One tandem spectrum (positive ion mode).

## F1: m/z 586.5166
1) 57.0706=59 <C4H9+>
2) 59.0498=103 <C3H7O+>
3) 67.0549=11 <C5H7+>
4) 69.0705=31 <C5H9+>
5) 71.0862=20 <C5H11+>
6) 80.9483=15
7) 81.0704=33 <C6H9+>
8) 83.0862=18 <C6H11+>
9) 85.1018=13 <C6H13+>
10) 86.0970=57 <C5H12N+>
11) 87.0446=45 <C4H7O2+>
12) 89.0602=49
13) 90.9771=56
14) 95.0860=31 <C7H11+>
15) 104.1075=39 <C5H14NO+>
16) 117.0914=16 <C6H13O2+>
17) 133.0861=11
18) 184.0737=14
19) 301.1411=20
20) 309.2045=20
21) 476.3156=31
22) 586.5193=1000 <C36H69NNaO3+ precursor>
Lipid Cer 36:2;O2 (C36H69NO3, [M+Na]+); chains and positions are not fixed. This ion alone may not settle the call. (p = 0.92). Observed at 66.1 min.

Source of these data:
Sample origin: Bathymodiolus azoricus
Mass spectrometer: Q Exactive
Preparation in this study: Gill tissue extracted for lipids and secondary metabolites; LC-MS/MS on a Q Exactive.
Study design: Gill tissue from different Bathymodiolus mussel species was extracted to profile lipids and secondary metabolites by LC-MS/MS. The design compares species, with several individuals per species.
Material: gill tissue
Dataset: Bathymodiolus comp
Keywords: metabolomics
